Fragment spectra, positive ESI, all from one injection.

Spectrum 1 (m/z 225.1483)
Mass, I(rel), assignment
95.049, 57.1, C6H7O+
99.044, 63.7, C5H7O2+
109.065, 40.6, C7H9O+
119.085, 33.8, C9H11+
123.080, 46.3, 
137.096, 33.5, C9H13O+
139.075, 100.0, C8H11O2+
149.096, 31.6, C10H13O+
207.138, 69.8, C13H19O2+
225.147, 42.8, precursor
Annotation: C13H21O3+; most likely C13H20O3 as [M+H]+. No structure assigned. Estimated probability 0.76. Elutes at 153 s.

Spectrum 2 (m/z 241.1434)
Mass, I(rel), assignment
93.070, 8.8, C7H9+
95.049, 11.1, C6H7O+
99.044, 100.0, C5H7O2+
99.080, 13.2, C6H11O+
109.065, 11.3, C7H9O+
127.075, 13.3, C7H11O2+
163.112, 9.7, C11H15O+
205.122, 13.9, C13H17O2+
223.133, 18.8, C13H19O3+
241.142, 21.7, precursor
Annotation: Ion formula C13H21O4+; adduct and structure open. Estimated probability 0.99. Elutes at 155 s.
Structure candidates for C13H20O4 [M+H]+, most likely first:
- 0.10 tridecane-2,5,8,11-tetrone, CCC(=O)CCC(=O)CCC(=O)CCC(C)=O
- 0.06 tridecane-2,5,8,12-tetrone, CC(=O)CCCC(=O)CCC(=O)CCC(C)=O
- 0.06 tridecane-2,5,9,12-tetrone, CC(=O)CCC(=O)CCCC(=O)CCC(C)=O
- 0.78 not listed

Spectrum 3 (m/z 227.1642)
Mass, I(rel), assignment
79.054, 41.3, C6H7+
107.086, 100.0, C8H11+
109.101, 51.3, C8H13+
123.080, 84.7, 
125.096, 40.1, 
135.080, 71.5, 
151.112, 51.5, C10H15O+
167.070, 50.8, 
209.117, 51.9, 
209.152, 36.2, 
Annotation: C13H23O3+; most likely C13H22O3 as [M+H]+. No structure assigned. Estimated probability 0.97. Elutes at 159 s.

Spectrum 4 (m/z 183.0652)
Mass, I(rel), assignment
95.049, 80.4, C6H7O+
99.044, 12.1, C5H7O2+
123.044, 100.0, C7H7O2+
123.080, 7.8, 
127.039, 24.5, C6H7O3+
140.047, 29.6, C7H8O3+•
155.034, 33.8, C7H7O4+
155.070, 33.9, C8H11O3+
165.091, 6.6, 
183.066, 14.7, precursor
Annotation: C9H11O4+; most likely C9H10O4 as [M+H]+. No structure assigned. Estimated probability 0.95. Elutes at 159 s.
Structure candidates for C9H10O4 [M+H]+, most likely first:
- 0.23 Syringaldehyde, COc1cc(C=O)cc(OC)c1O
- 0.13 3-ethyl-2-hydroxy-5-methoxycyclohexa-2,5-diene-1,4-dione, CCC1=C(O)C(=O)C=C(OC)C1=O
- 0.12 2-ethoxy-5-methoxycyclohexa-2,5-diene-1,4-dione, CCOC1=CC(=O)C(OC)=CC1=O
- 0.04 2-ethoxy-6-methoxycyclohexa-2,5-diene-1,4-dione, CCOC1=CC(=O)C=C(OC)C1=O
- 0.04 4-methoxy-5-(oxolan-2-ylidene)furan-2-one, COC1=CC(=O)OC1=C1CCCO1
- 0.44 not listed

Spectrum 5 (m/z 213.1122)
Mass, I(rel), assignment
83.086, 33.9, C6H11+
95.049, 67.9, C6H7O+
107.049, 39.1, C7H7O+
111.081, 27.3, C7H11O+
121.065, 28.4, C8H9O+
125.096, 27.3, 
153.091, 34.1, C9H13O2+
167.070, 52.5, C9H11O3+
169.086, 100.0, C9H13O3+
213.112, 67.1, precursor
Annotation: Ion formula C11H17O4+; adduct and structure open. Estimated probability 1.00. Elutes at 160 s.

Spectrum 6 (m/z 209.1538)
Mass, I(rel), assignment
93.070, 24.3, C7H9+
99.044, 37.2, C5H7O2+
107.086, 25.5, C8H11+
123.080, 100.0, 
125.096, 27.5, 
133.101, 52.3, 
135.080, 36.4, 
151.112, 87.1, C10H15O+
191.143, 24.0, C13H19O+
209.154, 54.3, precursor
Annotation: Ion formula C13H21O2+; adduct and structure open. Estimated probability 1.00. Elutes at 161 s.

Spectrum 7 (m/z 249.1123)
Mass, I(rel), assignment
129.070, 11.2, C10H9+
131.086, 16.6, C10H11+
157.065, 8.0, C11H9O+
159.081, 32.5, C11H11O+
161.096, 9.1, C11H13O+
187.075, 24.6, C12H11O2+
189.091, 12.8, C12H13O2+
204.078, 15.1, C12H12O3+•
231.102, 10.1, C14H15O3+
249.112, 100.0, precursor
Annotation: Ion formula C14H17O4+; adduct and structure open. Estimated probability 1.00. Elutes at 162 s.

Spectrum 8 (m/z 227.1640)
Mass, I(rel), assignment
93.070, 46.9, C7H9+
95.049, 100.0, C6H7O+
107.086, 50.9, C8H11+
109.065, 78.7, C7H9O+
123.080, 58.6, 
125.096, 98.9, 
151.112, 51.2, C10H15O+
153.091, 63.1, C9H13O2+
167.070, 52.5, 
167.107, 69.1, C10H15O2+
Annotation: C13H23O3+; most likely C13H22O3 as [M+H]+. No structure assigned. Estimated probability 0.98. Elutes at 165 s.
Structure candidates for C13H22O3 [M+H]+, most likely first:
- 0.10 CC1=CC(O)CC(C)(C)C1(O)C=CC(C)O
- 0.90 not listed

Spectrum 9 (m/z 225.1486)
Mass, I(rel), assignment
95.049, 41.6, C6H7O+
99.044, 78.4, C5H7O2+
107.086, 36.5, C8H11+
109.065, 39.6, C7H9O+
121.101, 28.1, 
123.081, 39.9, 
125.096, 62.2, 
149.096, 87.2, C10H13O+
167.107, 51.5, C10H15O2+
207.138, 100.0, C13H19O2+
Annotation: C13H21O3+; most likely C13H20O3 as [M+H]+. No structure assigned. Estimated probability 0.89. Elutes at 165 s.

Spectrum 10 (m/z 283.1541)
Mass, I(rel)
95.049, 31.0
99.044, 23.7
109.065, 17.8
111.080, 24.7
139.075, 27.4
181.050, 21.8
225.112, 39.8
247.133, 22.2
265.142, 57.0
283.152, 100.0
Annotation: No annotation. Elutes at 166 s.

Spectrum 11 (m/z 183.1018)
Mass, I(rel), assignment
95.049, 47.7, C6H7O+
99.044, 100.0, C5H7O2+
123.044, 50.5, C7H7O2+
123.080, 39.6, 
125.060, 25.2, C7H9O2+
127.075, 21.5, C7H11O2+
137.096, 26.0, C9H13O+
155.107, 23.6, C9H15O2+
165.091, 32.9, C10H13O2+
183.102, 65.7, precursor
Annotation: Ion formula C10H15O3+; adduct and structure open. Estimated probability 1.00. Elutes at 166 s.

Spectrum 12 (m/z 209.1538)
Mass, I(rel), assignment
93.070, 19.9, C7H9+
99.044, 34.5, C5H7O2+
107.086, 21.7, C8H11+
109.065, 18.5, C7H9O+
123.080, 100.0, 
125.096, 19.4, 
133.101, 42.4, 
151.112, 96.4, C10H15O+
191.143, 21.8, C13H19O+
209.154, 42.4, precursor
Annotation: Ion formula C13H21O2+; adduct and structure open. Estimated probability 1.00. Elutes at 166 s.

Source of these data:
Species named by the depositors: Homo sapiens
Instrument: Q Exactive
Preparation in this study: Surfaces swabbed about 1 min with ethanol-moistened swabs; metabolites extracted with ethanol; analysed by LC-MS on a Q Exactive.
Setting: house
Extract: ethanol
Material: surface swab
Dataset: Homechem LCMS data
